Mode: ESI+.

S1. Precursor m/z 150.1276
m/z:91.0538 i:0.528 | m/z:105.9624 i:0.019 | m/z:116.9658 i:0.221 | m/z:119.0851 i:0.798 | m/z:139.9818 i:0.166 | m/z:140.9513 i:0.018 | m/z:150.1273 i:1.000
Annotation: Ion formula C10H16N+; adduct and structure open. Likely class: Benzene and substituted derivatives. Eluted at 893 s.
Fragment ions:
  m/z 150.1273 C10H16N+ (precursor)
  m/z 119.0851 C9H11+ (CH5N lost)
  m/z 91.0538 C7H7+ (C3H9N lost)

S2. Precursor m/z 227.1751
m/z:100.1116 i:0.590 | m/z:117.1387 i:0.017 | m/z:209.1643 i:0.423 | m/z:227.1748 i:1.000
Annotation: Ion formula C12H23N2O2+; adduct and structure open. Eluted at 894 s.
Fragment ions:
  m/z 227.1748 C12H23N2O2+ (precursor)
  m/z 209.1643 C12H21N2O+ (H2O lost)
  m/z 100.1116 C6H14N+

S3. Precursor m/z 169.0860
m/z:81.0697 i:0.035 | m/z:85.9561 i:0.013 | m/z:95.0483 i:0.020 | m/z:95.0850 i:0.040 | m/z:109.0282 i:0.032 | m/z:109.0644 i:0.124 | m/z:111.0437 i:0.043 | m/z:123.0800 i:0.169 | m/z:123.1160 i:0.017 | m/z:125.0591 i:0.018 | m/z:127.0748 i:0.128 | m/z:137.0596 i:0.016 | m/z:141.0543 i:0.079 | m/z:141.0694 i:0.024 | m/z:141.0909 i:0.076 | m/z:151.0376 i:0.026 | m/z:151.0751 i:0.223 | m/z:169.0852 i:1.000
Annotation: C9H13O3+; most likely C9H12O3 as [M+H]+. No structure assigned. Eluted at 902 s.
Possible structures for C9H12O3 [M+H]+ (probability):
  3-methyl-2-(3-oxobutyl)-2H-furan-5-one, CC(=O)CCC1OC(=O)C=C1C (0.11)
  3,5-dimethyl-5-(2-oxopropyl)furan-2-one, CC(=O)CC1(C)C=C(C)C(=O)O1 (0.04)
  8-oxaspiro[4.5]decane-7,9-dione, O=C1CC2(CCCC2)CC(=O)O1 (0.03)
  other (0.82)
Fragment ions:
  m/z 169.0852 C9H13O3+ (precursor)
  m/z 151.0751 C9H11O2+ (H2O lost)
  m/z 141.0909 C8H13O2+ (CO lost)
  m/z 141.0543 C7H9O3+ (C2H4 lost)
  m/z 137.0596 C8H9O2+ (CH4O lost)
  m/z 127.0748 C7H11O2+ (C2H2O lost)
  m/z 125.0591 C7H9O2+ (C2H4O lost)
  m/z 123.0800 C8H11O+ (CH2O2 lost)
  m/z 111.0437 C6H7O2+ (C3H6O lost)
  m/z 109.0644 C7H9O+ (C2H4O2 lost)
  m/z 109.0282 C6H5O2+ (C3H8O lost)
  m/z 95.0850 C7H11+ (C2H2O3 lost)
  m/z 95.0483 C6H7O+ (C3H6O2 lost)
  m/z 81.0697 C6H9+ (C3H4O3 lost)

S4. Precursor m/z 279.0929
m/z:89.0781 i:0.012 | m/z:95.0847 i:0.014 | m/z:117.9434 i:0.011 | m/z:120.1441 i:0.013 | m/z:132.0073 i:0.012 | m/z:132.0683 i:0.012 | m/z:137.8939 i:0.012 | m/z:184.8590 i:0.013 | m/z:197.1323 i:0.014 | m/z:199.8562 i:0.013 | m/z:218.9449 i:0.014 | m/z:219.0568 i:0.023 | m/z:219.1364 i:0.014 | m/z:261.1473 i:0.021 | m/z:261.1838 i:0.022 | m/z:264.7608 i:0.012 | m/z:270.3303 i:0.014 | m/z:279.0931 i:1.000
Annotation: Unknown. Eluted at 897 s.

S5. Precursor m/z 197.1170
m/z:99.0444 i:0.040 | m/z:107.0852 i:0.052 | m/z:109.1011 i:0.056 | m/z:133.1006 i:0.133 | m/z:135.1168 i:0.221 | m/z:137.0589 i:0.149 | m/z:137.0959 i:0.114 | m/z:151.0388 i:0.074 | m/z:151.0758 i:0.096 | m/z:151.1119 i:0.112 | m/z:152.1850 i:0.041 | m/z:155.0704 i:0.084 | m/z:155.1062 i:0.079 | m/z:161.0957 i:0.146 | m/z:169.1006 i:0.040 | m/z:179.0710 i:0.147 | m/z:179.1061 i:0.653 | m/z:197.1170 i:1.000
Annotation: Level 3: C11H16O3 | [M+H]+ | Loliolide or isomer | CC1(C)CC(O)CC2(C)OC(=O)C=C12. Class: Organoheterocyclic compounds / Benzofurans. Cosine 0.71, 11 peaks. Eluted at 891 s.
Fragment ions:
  m/z 197.1170 C11H17O3+ (precursor)
  m/z 179.1061 C11H15O2+ (H2O lost)
  m/z 161.0957 C11H13O+ (2 H2O lost)
  m/z 151.1119 C10H15O+ (CH2O2 lost)
  m/z 137.0959 C9H13O+ (C2H4O2 lost)
  m/z 137.0589 C8H9O2+ (C3H8O lost)
  m/z 135.1168 C10H15+ (CH2O3 lost)
  m/z 133.1006 C10H13+ (CH2O2 + H2O lost)
  m/z 109.1011 C8H13+ (C3H4O3 lost)
  m/z 107.0852 C8H11+ (C3H6O3 lost)
  m/z 99.0444 C5H7O2+ (C6H10O lost)

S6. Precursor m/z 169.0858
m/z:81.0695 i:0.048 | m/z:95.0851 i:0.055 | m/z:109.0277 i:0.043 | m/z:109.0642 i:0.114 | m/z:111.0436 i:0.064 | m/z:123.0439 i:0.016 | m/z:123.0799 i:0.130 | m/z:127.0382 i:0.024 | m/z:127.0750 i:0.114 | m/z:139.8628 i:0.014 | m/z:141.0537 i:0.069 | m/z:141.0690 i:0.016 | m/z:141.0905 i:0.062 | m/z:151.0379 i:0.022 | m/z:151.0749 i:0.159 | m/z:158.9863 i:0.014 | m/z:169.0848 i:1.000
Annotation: C9H13O3+; most likely C9H12O3 as [M+H]+. No structure assigned. Eluted at 891 s.
Possible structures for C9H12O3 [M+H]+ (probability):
  3-methyl-2-(3-oxobutyl)-2H-furan-5-one, CC(=O)CCC1OC(=O)C=C1C (0.11)
  3,5-dimethyl-5-(2-oxopropyl)furan-2-one, CC(=O)CC1(C)C=C(C)C(=O)O1 (0.04)
  8-oxaspiro[4.5]decane-7,9-dione, O=C1CC2(CCCC2)CC(=O)O1 (0.03)
  other (0.82)
Fragment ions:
  m/z 169.0848 C9H13O3+ (precursor)
  m/z 151.0749 C9H11O2+ (H2O lost)
  m/z 141.0905 C8H13O2+ (CO lost)
  m/z 141.0537 C7H9O3+ (C2H4 lost)
  m/z 127.0750 C7H11O2+ (C2H2O lost)
  m/z 127.0382 C6H7O3+ (C3H6 lost)
  m/z 123.0799 C8H11O+ (CH2O2 lost)
  m/z 123.0439 C7H7O2+ (C2H6O lost)
  m/z 111.0436 C6H7O2+ (C3H6O lost)
  m/z 109.0642 C7H9O+ (C2H4O2 lost)
  m/z 109.0277 C6H5O2+ (C3H8O lost)
  m/z 95.0851 C7H11+ (C2H2O3 lost)
  m/z 81.0695 C6H9+ (C3H4O3 lost)

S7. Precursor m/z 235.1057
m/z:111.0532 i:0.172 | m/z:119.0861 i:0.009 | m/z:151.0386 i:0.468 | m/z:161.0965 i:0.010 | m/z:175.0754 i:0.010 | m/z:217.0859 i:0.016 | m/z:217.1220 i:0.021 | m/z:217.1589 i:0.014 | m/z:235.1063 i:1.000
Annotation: Unassigned. Eluted at 898 s.

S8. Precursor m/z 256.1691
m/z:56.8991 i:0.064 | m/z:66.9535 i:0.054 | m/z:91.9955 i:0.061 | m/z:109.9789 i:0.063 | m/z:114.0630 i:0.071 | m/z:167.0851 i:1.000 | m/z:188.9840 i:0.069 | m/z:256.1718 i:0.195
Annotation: Ion formula C17H22NO+; adduct and structure open. Likely class: Benzene and substituted derivatives. Eluted at 900 s.
Fragment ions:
  m/z 167.0851 C13H11+ (C4H11NO lost)

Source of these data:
Source given for the study: environmental samples
Instrument: LTQ Orbitrap Elite
Material: sea spray aerosol on filter
Dataset: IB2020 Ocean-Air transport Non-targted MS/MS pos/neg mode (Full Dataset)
